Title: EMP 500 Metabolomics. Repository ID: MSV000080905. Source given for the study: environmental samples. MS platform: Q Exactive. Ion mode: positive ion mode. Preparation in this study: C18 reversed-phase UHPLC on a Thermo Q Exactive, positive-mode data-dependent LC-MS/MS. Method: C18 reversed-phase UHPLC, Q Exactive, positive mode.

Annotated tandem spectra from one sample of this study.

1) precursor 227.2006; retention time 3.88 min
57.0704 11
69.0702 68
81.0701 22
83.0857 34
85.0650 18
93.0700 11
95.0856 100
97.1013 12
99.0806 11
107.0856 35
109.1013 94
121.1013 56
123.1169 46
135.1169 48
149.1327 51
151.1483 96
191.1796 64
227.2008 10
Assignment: C14H27O2+; most likely C14H26O2 as [M+H]+. No structure assigned. (p = 0.95).
Peak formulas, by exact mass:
  57.0704 C4H9+
  69.0702 C5H9+
  81.0701 C6H9+
  83.0857 C6H11+
  85.0650 C5H9O+
  93.0700 C7H9+
  95.0856 C7H11+
  97.1013 C7H13+
  99.0806 C6H11O+
  107.0856 C8H11+
  109.1013 C8H13+
  121.1013 C9H13+
  123.1169 C9H15+
  149.1327 C11H17+ (C3H10O2 lost)
  151.1483 C11H19+ (C3H8O2 lost)
  191.1796 C14H23+ (2 H2O lost)
  227.2008 precursor

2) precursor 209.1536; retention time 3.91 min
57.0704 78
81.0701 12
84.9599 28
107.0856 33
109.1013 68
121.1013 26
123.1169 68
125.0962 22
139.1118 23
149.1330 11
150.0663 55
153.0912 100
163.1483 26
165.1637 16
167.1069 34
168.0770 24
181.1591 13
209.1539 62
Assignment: The ion is C13H21O2+. (p = 0.99).
Peak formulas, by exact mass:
  57.0704 C4H9+
  81.0701 C6H9+
  107.0856 C8H11+
  109.1013 C8H13+
  121.1013 C9H13+ (C4H8O2 lost)
  123.1169 C9H15+ (C4H6O2 lost)
  125.0962 C8H13O+ (C5H8O lost)
  139.1118 C9H15O+ (C4H6O lost)
  149.1330 C11H17+ (C2H4O2 lost)
  153.0912 C9H13O2+ (C4H8 lost)
  163.1483 C12H19+ (CH2O2 lost)
  165.1637 C12H21+ (CO2 lost)
  167.1069 C10H15O2+ (C3H6 lost)
  181.1591 C12H21O+ (CO lost)
  209.1539 precursor

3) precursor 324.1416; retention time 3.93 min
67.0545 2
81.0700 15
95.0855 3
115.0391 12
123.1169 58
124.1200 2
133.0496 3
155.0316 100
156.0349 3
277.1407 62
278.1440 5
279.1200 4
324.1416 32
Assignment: C14H23NNaO6+; most likely C14H23NO6 as [M+Na]+. No structure assigned. Class: Fatty Acyls. (p = 0.97).
Peak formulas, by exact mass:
  81.0700 C6H9+
  115.0391 C5H7O3+
  123.1169 C9H15+
  155.0316 C5H8NaO4+
  279.1200 C13H20NaO5+ (CH3NO lost)
  324.1416 precursor

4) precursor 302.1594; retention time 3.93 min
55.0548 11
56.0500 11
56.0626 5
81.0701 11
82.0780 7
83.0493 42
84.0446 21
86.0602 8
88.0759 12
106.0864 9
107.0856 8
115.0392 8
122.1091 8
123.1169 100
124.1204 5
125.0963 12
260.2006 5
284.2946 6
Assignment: The ion is C14H24NO6+. (p = 0.96).
Peak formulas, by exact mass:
  55.0548 C4H7+
  56.0500 C3H6N+
  81.0701 C6H9+
  83.0493 C5H7O+
  84.0446 C4H6NO+
  86.0602 C4H8NO+
  88.0759 C4H10NO+
  106.0864 C4H12NO2+
  107.0856 C8H11+
  115.0392 C5H7O3+
  123.1169 C9H15+
  125.0963 C8H13O+

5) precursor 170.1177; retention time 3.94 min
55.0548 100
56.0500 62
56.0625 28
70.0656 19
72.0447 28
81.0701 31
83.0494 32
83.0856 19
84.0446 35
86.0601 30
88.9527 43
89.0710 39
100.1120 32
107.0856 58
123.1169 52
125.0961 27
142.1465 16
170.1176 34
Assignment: The ion is C9H16NO2+. (p = 0.99).
Peak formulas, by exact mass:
  55.0548 C4H7+
  56.0500 C3H6N+
  70.0656 C4H8N+
  72.0447 C3H6NO+ (C6H10O lost)
  81.0701 C6H9+ (C3H7NO2 lost)
  83.0494 C5H7O+ (C4H9NO lost)
  83.0856 C6H11+ (C3H5NO2 lost)
  84.0446 C4H6NO+ (C5H10O lost)
  86.0601 C4H8NO+ (C5H8O lost)
  100.1120 C6H14N+ (C3H2O2 lost)
  107.0856 C8H11+ (CH5NO2 lost)
  125.0961 C8H13O+ (CH3NO lost)
  170.1176 precursor

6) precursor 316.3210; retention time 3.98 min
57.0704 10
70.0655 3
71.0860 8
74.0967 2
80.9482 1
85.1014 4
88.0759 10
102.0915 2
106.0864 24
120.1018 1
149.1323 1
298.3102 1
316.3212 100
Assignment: The ion is C19H42NO2+. (p = 1.00).
Peak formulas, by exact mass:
  57.0704 C4H9+
  71.0860 C5H11+
  85.1014 C6H13+
  316.3212 precursor

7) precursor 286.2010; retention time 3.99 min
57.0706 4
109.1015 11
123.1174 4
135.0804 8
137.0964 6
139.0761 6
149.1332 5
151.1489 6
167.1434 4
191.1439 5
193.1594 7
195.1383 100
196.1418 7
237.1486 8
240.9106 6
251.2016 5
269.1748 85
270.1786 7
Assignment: The ion is C15H28NO4+. (p = 1.00).
Peak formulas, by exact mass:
  57.0706 C4H9+
  109.1015 C8H13+
  123.1174 C9H15+
  135.0804 C9H11O+
  137.0964 C9H13O+
  139.0761 C8H11O2+
  149.1332 C11H17+
  151.1489 C11H19+
  167.1434 C11H19O+
  191.1439 C13H19O+ (C2H9NO3 lost)
  193.1594 C13H21O+ (C2H7NO3 lost)
  195.1383 C12H19O2+ (C3H9NO2 lost)
  237.1486 C14H21O3+ (CH7NO lost)
  269.1748 C15H25O4+ (NH3 lost)

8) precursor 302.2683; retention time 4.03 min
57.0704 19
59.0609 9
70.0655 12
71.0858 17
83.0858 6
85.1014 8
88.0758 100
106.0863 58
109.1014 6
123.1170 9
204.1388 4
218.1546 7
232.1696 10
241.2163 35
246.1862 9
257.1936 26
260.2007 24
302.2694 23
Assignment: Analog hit: Lauryl diethanolamide | CCCCCCCCCCCC(=O)N(CCO)CCO | [M+H]+ | delta +14.0157 | +CH2. (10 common, 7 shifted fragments) Ion C17H36NO3+, neutral C17H35NO3. Treat the relationship as a lead only.
Peak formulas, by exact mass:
  57.0704 C4H9+
  70.0655 C4H8N+
  71.0858 C5H11+
  83.0858 C6H11+
  85.1014 C6H13+
  88.0758 C4H10NO+
  106.0863 C4H12NO2+
  109.1014 C8H13+
  123.1170 C9H15+
  241.2163 C15H29O2+ (C2H7NO lost)
  302.2694 precursor

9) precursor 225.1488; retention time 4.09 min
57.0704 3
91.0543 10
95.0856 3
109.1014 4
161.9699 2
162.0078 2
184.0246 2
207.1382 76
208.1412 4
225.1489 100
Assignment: C13H21O3+; most likely C13H20O3 as [M+H]+. No structure assigned. (p = 0.96).
Peak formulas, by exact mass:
  57.0704 C4H9+
  91.0543 C7H7+
  109.1014 C8H13+
  207.1382 C13H19O2+ (H2O lost)
  225.1489 precursor

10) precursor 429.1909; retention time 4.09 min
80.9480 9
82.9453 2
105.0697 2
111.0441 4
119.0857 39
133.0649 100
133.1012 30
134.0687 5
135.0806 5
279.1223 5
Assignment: Tentative composition C24H29O7+. (p = 0.88).
Peak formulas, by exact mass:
  111.0441 C6H7O2+
  119.0857 C9H11+
  133.0649 C9H9O+
  133.1012 C10H13+
  135.0806 C9H11O+
  279.1223 C15H19O5+

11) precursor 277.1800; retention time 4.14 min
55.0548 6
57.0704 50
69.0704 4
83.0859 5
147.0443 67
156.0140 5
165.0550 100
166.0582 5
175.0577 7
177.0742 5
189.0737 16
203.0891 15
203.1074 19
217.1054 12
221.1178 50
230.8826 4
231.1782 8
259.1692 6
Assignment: The ion is C17H25O3+. Class: Cinnamic acids and derivatives. (p = 1.00).
Peak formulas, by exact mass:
  55.0548 C4H7+
  57.0704 C4H9+
  69.0704 C5H9+
  83.0859 C6H11+
  147.0443 C9H7O2+
  165.0550 C9H9O3+
  203.1074 C13H15O2+ (C4H10O lost)
  221.1178 C13H17O3+ (C4H8 lost)
  259.1692 C17H23O2+ (H2O lost)

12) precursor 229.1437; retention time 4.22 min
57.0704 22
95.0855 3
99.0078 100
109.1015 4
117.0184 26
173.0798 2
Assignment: C12H21O4+; most likely C12H20O4 as [M+H]+. No structure assigned. Class: Fatty Acyls. (p = 0.99).
Peak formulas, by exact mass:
  57.0704 C4H9+
  99.0078 C4H3O3+
  109.1015 C8H13+
  117.0184 C4H5O4+
Possible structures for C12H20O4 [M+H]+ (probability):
  bis(2-methylpropyl) (E)-but-2-enedioate, CC(C)COC(=O)C=CC(=O)OCC(C)C (30%)
  Dibutyl maleate, CCCCOC(=O)C=CC(=O)OCCCC (29%)
  bis(2-methylpropyl) 2-methylidenepropanedioate, C=C(C(=O)OCC(C)C)C(=O)OCC(C)C (5%)
  something else (36%)

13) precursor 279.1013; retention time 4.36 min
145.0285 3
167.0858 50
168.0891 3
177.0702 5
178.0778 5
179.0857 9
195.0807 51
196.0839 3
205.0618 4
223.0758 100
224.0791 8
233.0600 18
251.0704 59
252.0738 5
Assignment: C18H15O3+; most likely C18H14O3 as [M+H]+. No structure assigned. (p = 0.97).
Peak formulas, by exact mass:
  167.0858 C13H11+
  177.0702 C14H9+
  179.0857 C14H11+
  195.0807 C14H11O+ (C4H4O2 lost)
  223.0758 C15H11O2+ (C3H4O lost)
  233.0600 C16H9O2+ (C2H6O lost)
  251.0704 C16H11O3+ (C2H4 lost)
Possible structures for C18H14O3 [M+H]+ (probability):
  2-ethoxy-3-phenylnaphthalene-1,4-dione, CCOC1=C(c2ccccc2)C(=O)c2ccccc2C1=O (34%)
  2-ethoxy-6-phenylnaphthalene-1,4-dione, CCOC1=CC(=O)c2cc(-c3ccccc3)ccc2C1=O (12%)
  2-(4-ethoxyphenyl)naphthalene-1,4-dione, CCOc1ccc(C2=CC(=O)c3ccccc3C2=O)cc1 (5%)
  2-ethoxy-5-phenylnaphthalene-1,4-dione, CCOC1=CC(=O)c2c(cccc2-c2ccccc2)C1=O (3%)
  something else (46%)

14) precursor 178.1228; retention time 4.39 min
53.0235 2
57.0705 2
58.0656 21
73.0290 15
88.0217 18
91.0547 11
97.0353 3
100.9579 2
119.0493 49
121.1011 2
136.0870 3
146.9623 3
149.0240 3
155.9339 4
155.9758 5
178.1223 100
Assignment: The ion is C11H16NO+. (p = 1.00).
Peak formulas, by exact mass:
  57.0705 C4H9+
  58.0656 C3H8N+
  91.0547 C7H7+ (C4H9NO lost)
  119.0493 C8H7O+ (C3H9N lost)
  121.1011 C9H13+ (C2H3NO lost)
  178.1223 precursor
Possible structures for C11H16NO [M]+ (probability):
  trimethyl(phenacyl)azanium, C[N+](C)(C)CC(=O)c1ccccc1 (40%)
  (2-formylphenyl)methyl-trimethylazanium, C[N+](C)(C)Cc1ccccc1C=O (14%)
  (3-formylphenyl)methyl-trimethylazanium, C[N+](C)(C)Cc1cccc(C=O)c1 (10%)
  (4-formylphenyl)methyl-trimethylazanium, C[N+](C)(C)Cc1ccc(C=O)cc1 (3%)
  something else (33%)

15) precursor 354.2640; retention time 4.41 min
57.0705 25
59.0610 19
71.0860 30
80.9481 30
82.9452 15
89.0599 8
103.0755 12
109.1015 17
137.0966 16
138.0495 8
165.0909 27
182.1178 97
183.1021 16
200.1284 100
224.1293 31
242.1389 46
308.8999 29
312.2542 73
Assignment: The ion is C20H36NO4+. (p = 1.00).
Peak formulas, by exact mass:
  57.0705 C4H9+
  71.0860 C5H11+
  103.0755 C5H11O2+
  109.1015 C8H13+
  137.0966 C9H13O+
  165.0909 C10H13O2+
  182.1178 C10H16NO2+
  183.1021 C10H15O3+
  200.1284 C10H18NO3+
  224.1293 C12H18NO3+
  242.1389 C12H20NO4+
  312.2542 C18H34NO3+ (C2H2O lost)

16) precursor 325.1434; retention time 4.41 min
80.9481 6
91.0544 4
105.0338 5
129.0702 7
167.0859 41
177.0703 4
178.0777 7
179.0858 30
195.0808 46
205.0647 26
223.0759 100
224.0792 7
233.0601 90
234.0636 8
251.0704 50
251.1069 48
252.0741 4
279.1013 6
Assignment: C20H21O4+; most likely C20H20O4 as [M+H]+. No structure assigned. (p = 0.98).
Peak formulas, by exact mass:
  105.0338 C7H5O+
  129.0702 C10H9+
  167.0859 C13H11+
  179.0858 C14H11+
  195.0808 C14H11O+
  205.0647 C15H9O+
  223.0759 C15H11O2+
  251.0704 C16H11O3+ (C4H10O lost)
  251.1069 C17H15O2+ (C3H6O2 lost)
  279.1013 C18H15O3+ (C2H6O lost)
Possible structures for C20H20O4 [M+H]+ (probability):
  diethyl (E)-2,3-diphenylbut-2-enedioate, CCOC(=O)C(=C(C(=O)OCC)c1ccccc1)c1ccccc1 (34%)
  something else (66%)

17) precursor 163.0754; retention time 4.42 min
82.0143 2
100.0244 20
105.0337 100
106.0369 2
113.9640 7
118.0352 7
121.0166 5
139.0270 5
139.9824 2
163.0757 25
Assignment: The ion is C10H11O2+. (p = 0.94).
Peak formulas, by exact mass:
  105.0337 C7H5O+ (C3H6O lost)
  163.0757 precursor
Possible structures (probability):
  3-hydroxypropyl benzoate, O=C(OCCCO)c1ccccc1 as [M+H-H2O]+ (5%)
  Benzoylacetone, CC(=O)CC(=O)c1ccccc1 as [M+H]+ (5%)
  Allyl benzoate, C=CCOC(=O)c1ccccc1 as [M+H]+ (4%)
  something else (86%)

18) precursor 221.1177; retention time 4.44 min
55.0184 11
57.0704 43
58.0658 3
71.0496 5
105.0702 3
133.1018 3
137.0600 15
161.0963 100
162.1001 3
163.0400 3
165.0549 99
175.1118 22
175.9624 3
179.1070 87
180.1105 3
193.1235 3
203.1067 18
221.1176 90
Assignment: The ion is C13H17O3+. (p = 1.00).
Peak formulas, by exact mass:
  55.0184 C3H3O+
  57.0704 C4H9+
  71.0496 C4H7O+
  137.0600 C8H9O2+ (C5H8O lost)
  161.0963 C11H13O+ (C2H4O2 lost)
  165.0549 C9H9O3+ (C4H8 lost)
  175.1118 C12H15O+ (CH2O2 lost)
  179.1070 C11H15O2+ (C2H2O lost)
  203.1067 C13H15O2+ (H2O lost)
  221.1176 precursor

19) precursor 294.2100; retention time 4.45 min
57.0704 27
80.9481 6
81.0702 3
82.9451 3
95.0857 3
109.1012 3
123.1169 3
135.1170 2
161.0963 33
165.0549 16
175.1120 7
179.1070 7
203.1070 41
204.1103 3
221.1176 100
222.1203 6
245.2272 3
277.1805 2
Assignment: Not annotated.

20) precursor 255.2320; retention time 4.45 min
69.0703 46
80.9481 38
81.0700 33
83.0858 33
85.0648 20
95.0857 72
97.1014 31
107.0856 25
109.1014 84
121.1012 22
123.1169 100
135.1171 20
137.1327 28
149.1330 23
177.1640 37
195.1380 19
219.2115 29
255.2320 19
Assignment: The ion is C16H31O2+. (p = 1.00).
Peak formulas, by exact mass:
  69.0703 C5H9+
  81.0700 C6H9+
  83.0858 C6H11+
  85.0648 C5H9O+
  95.0857 C7H11+
  97.1014 C7H13+
  107.0856 C8H11+
  109.1014 C8H13+
  121.1012 C9H13+
  123.1169 C9H15+
  135.1171 C10H15+
  137.1327 C10H17+
  177.1640 C13H21+ (C3H10O2 lost)
  219.2115 C16H27+ (2 H2O lost)
  255.2320 precursor

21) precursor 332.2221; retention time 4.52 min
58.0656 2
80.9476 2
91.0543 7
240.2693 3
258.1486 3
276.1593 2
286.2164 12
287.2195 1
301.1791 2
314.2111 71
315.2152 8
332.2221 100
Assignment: Tentative composition C20H30NO3+. (p = 0.83).
Peak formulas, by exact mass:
  91.0543 C7H7+
  258.1486 C16H20NO2+ (C4H10O lost)
  286.2164 C19H28NO+ (CH2O2 lost)
  314.2111 C20H28NO2+ (H2O lost)
  332.2221 precursor

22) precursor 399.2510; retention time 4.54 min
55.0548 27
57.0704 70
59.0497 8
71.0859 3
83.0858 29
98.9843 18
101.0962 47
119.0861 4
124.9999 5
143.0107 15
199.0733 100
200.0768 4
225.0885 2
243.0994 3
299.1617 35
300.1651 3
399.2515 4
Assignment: Tri(butoxyethyl)phosphate, CCCCOCCOP(=O)(OCCOCCCC)OCCOCCCC; C18H39O7P, [M+H]+. No standard was run. Class: Organic phosphoric acids and derivatives. (p = 0.97).
Peak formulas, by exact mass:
  55.0548 C4H7+
  57.0704 C4H9+ from *CCCC
  59.0497 C3H7O+
  83.0858 C6H11+
  98.9843 H4O4P+
  101.0962 C6H13O+ from *CCOCCCC
  124.9999 C2H6O4P+
  143.0107 C2H8O5P+
  199.0733 C6H16O5P+
  299.1617 C12H28O6P+ from *OP(=O)(OCCOCCCC)OCCOCCCC
  399.2515 precursor
Possible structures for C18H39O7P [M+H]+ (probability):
  Tri(butoxyethyl)phosphate, CCCCOCCOP(=O)(OCCOCCCC)OCCOCCCC (97%)
  something else (3%)

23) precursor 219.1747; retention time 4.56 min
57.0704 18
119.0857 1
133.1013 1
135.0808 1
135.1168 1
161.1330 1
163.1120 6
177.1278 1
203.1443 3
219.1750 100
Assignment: The ion is C15H23O+. (p = 1.00).
Peak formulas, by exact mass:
  57.0704 C4H9+
  119.0857 C9H11+
  133.1013 C10H13+ (C5H10O lost)
  135.0808 C9H11O+ (C6H12 lost)
  135.1168 C10H15+ (C5H8O lost)
  161.1330 C12H17+ (C3H6O lost)
  163.1120 C11H15O+ (C4H8 lost)
  177.1278 C12H17O+ (C3H6 lost)
  203.1443 C14H19O+ (CH4 lost)
  219.1750 precursor

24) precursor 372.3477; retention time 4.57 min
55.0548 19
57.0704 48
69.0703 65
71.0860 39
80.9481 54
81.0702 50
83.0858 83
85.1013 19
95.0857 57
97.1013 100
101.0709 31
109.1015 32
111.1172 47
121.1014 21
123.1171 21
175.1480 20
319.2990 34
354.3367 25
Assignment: The ion is C22H46NO3+. (p = 0.99).
Peak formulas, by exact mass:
  55.0548 C4H7+
  57.0704 C4H9+
  69.0703 C5H9+
  71.0860 C5H11+
  81.0702 C6H9+
  83.0858 C6H11+
  85.1013 C6H13+
  95.0857 C7H11+
  97.1013 C7H13+
  109.1015 C8H13+
  111.1172 C8H15+
  121.1014 C9H13+
  123.1171 C9H15+
  175.1480 C13H19+
  319.2990 C22H39O+ (2 H2O + NH3 lost)
  354.3367 C22H44NO2+ (H2O lost)

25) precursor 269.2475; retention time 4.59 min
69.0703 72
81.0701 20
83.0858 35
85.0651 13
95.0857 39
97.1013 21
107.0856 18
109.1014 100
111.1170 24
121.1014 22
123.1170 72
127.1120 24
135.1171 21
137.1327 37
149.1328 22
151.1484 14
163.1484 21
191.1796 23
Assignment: The ion is C17H33O2+. (p = 1.00).
Peak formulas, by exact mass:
  69.0703 C5H9+
  81.0701 C6H9+
  83.0858 C6H11+
  85.0651 C5H9O+
  95.0857 C7H11+
  97.1013 C7H13+
  107.0856 C8H11+
  109.1014 C8H13+
  111.1170 C8H15+
  121.1014 C9H13+
  123.1170 C9H15+
  127.1120 C8H15O+
  135.1171 C10H15+
  137.1327 C10H17+
  151.1484 C11H19+
  191.1796 C14H23+ (C3H10O2 lost)

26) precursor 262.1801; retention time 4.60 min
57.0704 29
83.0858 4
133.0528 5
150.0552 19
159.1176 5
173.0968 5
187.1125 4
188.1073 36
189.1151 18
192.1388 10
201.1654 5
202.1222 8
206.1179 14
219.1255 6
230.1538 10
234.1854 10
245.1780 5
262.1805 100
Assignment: The ion is C16H24NO2+. (p = 0.95).
Peak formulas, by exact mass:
  57.0704 C4H9+
  83.0858 C6H11+
  133.0528 C8H7NO+•
  150.0552 C8H8NO2+
  159.1176 C12H15+
  173.0968 C12H13O+ (C4H11NO lost)
  187.1125 C13H15O+ (C3H9NO lost)
  188.1073 C12H14NO+ (C4H10O lost)
  189.1151 C12H15NO+•
  192.1388 C12H18NO+ (C4H6O lost)
  202.1222 C13H16NO+ (C3H8O lost)
  206.1179 C12H16NO2+ (C4H8 lost)
  219.1255 C13H17NO2+•
  230.1538 C15H20NO+ (CH4O lost)
  234.1854 C15H24NO+ (CO lost)
  245.1780 C16H23NO+•
  262.1805 precursor

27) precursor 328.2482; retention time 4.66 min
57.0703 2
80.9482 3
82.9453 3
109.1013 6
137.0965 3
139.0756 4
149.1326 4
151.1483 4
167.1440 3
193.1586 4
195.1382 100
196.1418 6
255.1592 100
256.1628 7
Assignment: C18H34NO4+; most likely C18H30O4 as [M+NH4]+. No structure assigned. (p = 0.96).
Peak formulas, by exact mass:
  109.1013 C8H13+
  195.1382 C12H19O2+
  255.1592 C14H23O4+ (C4H11N lost)

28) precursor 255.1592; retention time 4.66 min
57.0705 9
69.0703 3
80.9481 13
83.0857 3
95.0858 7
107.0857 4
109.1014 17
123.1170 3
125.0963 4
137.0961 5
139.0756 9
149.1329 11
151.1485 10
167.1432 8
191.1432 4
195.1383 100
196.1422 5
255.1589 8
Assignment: C14H23O4+; most likely C14H22O4 as [M+H]+. No structure assigned. (p = 0.90).
Peak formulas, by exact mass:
  57.0705 C4H9+
  95.0858 C7H11+
  109.1014 C8H13+
  137.0961 C9H13O+
  139.0756 C8H11O2+
  149.1329 C11H17+
  151.1485 C11H19+
  167.1432 C11H19O+ (C3H4O3 lost)
  191.1432 C13H19O+ (CH2O2 + H2O lost)
  195.1383 C12H19O2+ (C2H4O2 lost)
  255.1589 precursor

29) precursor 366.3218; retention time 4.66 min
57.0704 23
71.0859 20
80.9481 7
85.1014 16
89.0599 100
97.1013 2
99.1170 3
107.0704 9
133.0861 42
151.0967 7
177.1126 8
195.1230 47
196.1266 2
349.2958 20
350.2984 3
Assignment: C19H44NO5+; most likely C19H40O5 as [M+NH4]+. No structure assigned. Class: Organooxygen compounds. (p = 0.97).
Peak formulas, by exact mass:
  57.0704 C4H9+
  71.0859 C5H11+
  85.1014 C6H13+
  107.0704 C4H11O3+
  151.0967 C6H15O4+
  195.1230 C8H19O5+
  349.2958 C19H41O5+ (NH3 lost)
Possible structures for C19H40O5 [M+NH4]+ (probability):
  2-[2-[2-(2-undecoxyethoxy)ethoxy]ethoxy]ethanol, CCCCCCCCCCCOCCOCCOCCOCCO (49%)
  something else (51%)
